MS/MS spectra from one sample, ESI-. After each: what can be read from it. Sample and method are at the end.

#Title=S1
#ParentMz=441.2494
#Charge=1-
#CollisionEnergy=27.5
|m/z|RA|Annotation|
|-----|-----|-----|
|59.0138|100|C2H3O2-|
|71.0138|7|C3H3O2-|
|73.0295|8|C3H5O2-|
|101.0244|6|C4H5O3-|
|219.1390|4||
Ion formula C23H37O8-; adduct and structure open. (p = 0.98).

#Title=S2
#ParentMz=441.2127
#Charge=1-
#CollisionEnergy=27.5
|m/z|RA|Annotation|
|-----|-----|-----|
|59.0137|100|C2H3O2-|
|71.0137|21|C3H3O2-|
|73.0294|20|C3H5O2-|
|83.0138|8|C4H3O2-|
|89.0244|5|C3H5O3-|
|101.0243|19|C4H5O3-|
|113.0245|7|C5H5O3-|
|219.1386|5|C14H19O2-|
|399.2014|4||
|441.2123|19|C22H33O9- (precursor)|
Ion C22H33O9-, likely [M-H]- of C22H34O9; structure open. (p = 0.98).

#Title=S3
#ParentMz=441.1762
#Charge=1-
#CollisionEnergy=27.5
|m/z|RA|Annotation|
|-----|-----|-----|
|59.0138|100|C2H3O2-|
|71.0138|61|C3H3O2-|
|89.0244|56|C3H5O3-|
|101.0244|39|C4H5O3-|
|113.0245|23|C5H5O3-|
|119.0349|27|C4H7O4-|
|133.0658|14|C9H9O-|
|139.0764|16|C8H11O2-|
|330.1318|29|C15H22O8-•|
|441.1763|74|C21H29O10- (precursor)|
Ion C21H29O10-, likely [M-H]- of C21H30O10; structure open. Class: Prenol lipids. (p = 0.99).
Candidates for C21H30O10 [M-H]-, with the chance of each: CC(C=CC1(O)C(C)=CC(=O)CC1(C)COC1OC(CO)C(O)C(O)C1O)=CC(=O)O 0.47; CC(C=CC1(O)C(COC2OC(CO)C(O)C(O)C2O)=CC(=O)CC1(C)C)=CC(=O)O 0.11; none of these 0.42

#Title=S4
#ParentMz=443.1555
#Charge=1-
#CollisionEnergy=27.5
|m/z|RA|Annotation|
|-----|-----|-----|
|59.0138|70|C2H3O2-|
|71.0138|31|C3H3O2-|
|73.0295|11|C3H5O2-|
|89.0244|13|C3H5O3-|
|101.0244|25|C4H5O3-|
|121.0295|17|C7H5O2-|
|137.0610|19|C8H9O2-|
|163.0401|41|C9H7O3-|
|163.0764|25|C10H11O2-|
|443.1549|100|C20H27O11- (precursor)|
Ion C20H27O11-, likely [M-H]- of C20H28O11; structure open. (p = 0.97).

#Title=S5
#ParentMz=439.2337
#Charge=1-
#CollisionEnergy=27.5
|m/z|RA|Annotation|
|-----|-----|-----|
|59.0138|100|C2H3O2-|
|218.0823|7||
Ion C23H35O8-, likely [M-H]- of C23H36O8; structure open. Class: Prenol lipids. (p = 0.96).

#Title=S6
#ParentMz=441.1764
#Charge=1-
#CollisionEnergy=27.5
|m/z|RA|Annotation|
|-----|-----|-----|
|59.0138|100|C2H3O2-|
|71.0138|57|C3H3O2-|
|89.0244|57|C3H5O3-|
|101.0244|36|C4H5O3-|
|113.0245|21|C5H5O3-|
|119.0350|23|C4H7O4-|
|133.0660|14|C9H9O-|
|330.1318|25|C15H22O8-•|
|331.1390|15||
|441.1766|70|C21H29O10- (precursor)|
Ion C21H29O10-, likely [M-H]- of C21H30O10; structure open. Class: Prenol lipids. (p = 0.99).
Candidates for C21H30O10 [M-H]-, with the chance of each: CC(C=CC1(O)C(C)=CC(=O)CC1(C)COC1OC(CO)C(O)C(O)C1O)=CC(=O)O 0.47; CC(C=CC1(O)C(COC2OC(CO)C(O)C(O)C2O)=CC(=O)CC1(C)C)=CC(=O)O 0.11; none of these 0.42

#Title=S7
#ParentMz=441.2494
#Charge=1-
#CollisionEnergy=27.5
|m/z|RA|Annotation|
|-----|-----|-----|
|59.0138|100|C2H3O2-|
|71.0138|7|C3H3O2-|
|73.0294|6|C3H5O2-|
|101.0244|6|C4H5O3-|
Ion formula C23H37O8-; adduct and structure open. (p = 0.98).

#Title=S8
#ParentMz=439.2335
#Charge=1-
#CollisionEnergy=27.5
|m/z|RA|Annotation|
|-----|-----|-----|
|59.0138|100|C2H3O2-|
|69.0345|5|C4H5O-|
|71.0138|4|C3H3O2-|
|96.9602|4||
Ion C23H35O8-, likely [M-H]- of C23H36O8; structure open. Class: Prenol lipids. (p = 0.96).

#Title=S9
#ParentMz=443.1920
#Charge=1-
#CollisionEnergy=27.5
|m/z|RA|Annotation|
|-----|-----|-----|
|57.0344|14|C3H5O-|
|59.0138|100|C2H3O2-|
|71.0138|50|C3H3O2-|
|73.0294|48|C3H5O2-|
|83.0138|12|C4H3O2-|
|85.0295|10|C4H5O2-|
|89.0244|16|C3H5O3-|
|101.0244|42|C4H5O3-|
|113.0244|20|C5H5O3-|
|221.1181|14|C13H17O3-|
Ion C21H31O10-, likely [M-H]- of C21H32O10; structure open. (p = 0.97).

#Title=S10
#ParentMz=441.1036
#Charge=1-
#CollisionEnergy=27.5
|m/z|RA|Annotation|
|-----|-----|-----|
|71.0138|9|C3H3O2-|
|115.0037|8|C4H3O4-|
|119.0502|84|C8H7O-|
|120.0537|3||
|163.0400|100|C9H7O3-|
|164.0433|5||
|325.0923|13||
Ion C19H21O12-, likely [M-H]- of C19H22O12; structure open. (p = 0.98).
Candidates for C19H22O12 [M-H]-, with the chance of each: O=C(O)CC(OC(=O)C=Cc1ccc(OC2OC(CO)C(O)C(O)C2O)cc1)C(=O)O (in silico) 0.12; none of these 0.88

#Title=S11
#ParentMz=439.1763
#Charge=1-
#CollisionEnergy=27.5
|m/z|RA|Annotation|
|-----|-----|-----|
|57.0345|14|C3H5O-|
|59.0138|23|C2H3O2-|
|96.9600|7||
|125.0245|100|C6H5O3-|
|126.0280|4||
|281.0456|16|C16H9O5-|
|282.0516|7||
|293.0463|7|C17H9O5-|
|351.1232|4||
|439.1766|82|C25H27O7- (precursor)|
Ion C25H27O7-, likely [M-H]- of C25H28O7; structure open. (p = 0.98).

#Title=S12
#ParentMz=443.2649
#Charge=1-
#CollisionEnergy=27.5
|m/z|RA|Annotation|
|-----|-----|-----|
|59.0138|100|C2H3O2-|
|71.0137|4||
Ion formula C23H39O8-; adduct and structure open. (p = 0.98).

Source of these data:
Source given for the study: Ficus carica
MS platform: Q Exactive
Study: Reference metabolome of Ficus carica, several tissues, redundant spectra removed
